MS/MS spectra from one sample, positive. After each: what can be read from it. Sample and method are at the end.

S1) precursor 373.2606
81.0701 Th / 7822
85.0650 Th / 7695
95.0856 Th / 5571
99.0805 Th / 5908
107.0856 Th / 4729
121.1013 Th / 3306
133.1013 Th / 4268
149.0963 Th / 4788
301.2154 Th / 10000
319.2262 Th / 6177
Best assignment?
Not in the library, but it fragments like a known compound (CC1CCC2(CO)C(C(=O)O)=CCCC2C1(C)CCC(CO)CCO) offset by +18.0106 = +H2O. That gives C20H37O6+. The link is tentative. Retention 247 s.
Annotated peaks: m/z 81.0701 C6H9+; m/z 85.0650 C5H9O+; m/z 95.0856 C7H11+; m/z 99.0805 C6H11O+; m/z 107.0856 C8H11+; m/z 121.1013 C9H13+; m/z 133.1013 C10H13+; m/z 149.0963 C10H13O+; m/z 301.2154 C20H29O2+ (loss of H8O4); m/z 319.2262 C20H31O3+ (loss of 3 H2O)

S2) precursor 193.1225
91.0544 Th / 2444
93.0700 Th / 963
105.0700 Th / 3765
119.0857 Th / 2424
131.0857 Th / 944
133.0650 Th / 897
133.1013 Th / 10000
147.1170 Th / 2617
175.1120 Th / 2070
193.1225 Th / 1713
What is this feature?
Ion formula C12H17O2+; adduct and structure open. (p = 1.00). Retention 247 s.
Annotated peaks: m/z 91.0544 C7H7+; m/z 93.0700 C7H9+; m/z 105.0700 C8H9+ (loss of C4H8O2); m/z 119.0857 C9H11+ (loss of C3H6O2); m/z 131.0857 C10H11+ (loss of C2H6O2); m/z 133.0650 C9H9O+ (loss of C3H8O); m/z 133.1013 C10H13+ (loss of C2H4O2); m/z 147.1170 C11H15+ (loss of CH2O2); m/z 175.1120 C12H15O+ (loss of H2O); m/z 193.1225 C12H17O2+ (precursor)

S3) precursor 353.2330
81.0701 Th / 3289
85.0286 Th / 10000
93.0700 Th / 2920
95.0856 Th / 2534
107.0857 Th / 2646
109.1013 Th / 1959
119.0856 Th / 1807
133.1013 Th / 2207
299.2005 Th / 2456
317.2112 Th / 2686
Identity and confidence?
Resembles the [M+H-H2O]+ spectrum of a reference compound (CC1CCC2(CO)C(C(=O)O)=CCCC2C1(C)CCC(CO)CCO, m/z 337.2373); the precursor differs by +O. Ion formula C20H33O5+. The formula is firmer than the structure. Retention 248 s.
Annotated peaks: m/z 81.0701 C6H9+; m/z 93.0700 C7H9+; m/z 95.0856 C7H11+; m/z 107.0857 C8H11+; m/z 109.1013 C8H13+; m/z 119.0856 C9H11+; m/z 133.1013 C10H13+; m/z 299.2005 C20H27O2+ (loss of 3 H2O); m/z 317.2112 C20H29O3+ (loss of 2 H2O)

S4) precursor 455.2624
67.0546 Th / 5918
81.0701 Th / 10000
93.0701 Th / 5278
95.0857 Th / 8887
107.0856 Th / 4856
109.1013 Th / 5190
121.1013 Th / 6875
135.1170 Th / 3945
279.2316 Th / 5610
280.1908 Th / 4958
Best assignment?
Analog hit: FA 18:2;O3 | [M+H-2H2O]+ | delta +162.0528 | +C6H10O5. Ion formula C24H39O8+. The link is tentative. Retention 248 s.
Annotated peaks: m/z 67.0546 C5H7+; m/z 81.0701 C6H9+; m/z 93.0701 C7H9+; m/z 95.0857 C7H11+; m/z 107.0856 C8H11+; m/z 109.1013 C8H13+; m/z 121.1013 C9H13+; m/z 135.1170 C10H15+

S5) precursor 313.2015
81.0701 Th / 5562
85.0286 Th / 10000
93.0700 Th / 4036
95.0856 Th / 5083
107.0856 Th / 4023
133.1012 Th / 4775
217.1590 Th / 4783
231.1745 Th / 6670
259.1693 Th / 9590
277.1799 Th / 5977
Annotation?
Ion formula probably C17H29O5+. (p = 0.63). Retention 250 s.
Annotated peaks: m/z 81.0701 C6H9+; m/z 85.0286 C4H5O2+; m/z 93.0700 C7H9+; m/z 95.0856 C7H11+; m/z 107.0856 C8H11+; m/z 133.1012 C10H13+; m/z 217.1590 C15H21O+ (loss of C2H8O4); m/z 231.1745 C16H23O+ (loss of CH6O4); m/z 259.1693 C17H23O2+ (loss of 3 H2O); m/z 277.1799 C17H25O3+ (loss of 2 H2O)

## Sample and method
Organism or sample type: Homo sapiens
Acquired on: Q Exactive
Material: urine
Extract: methanol
Method: C18 positive ESI, Q Exactive
Clinical group: healthy
Title: Amerindians UrbanizationGradient
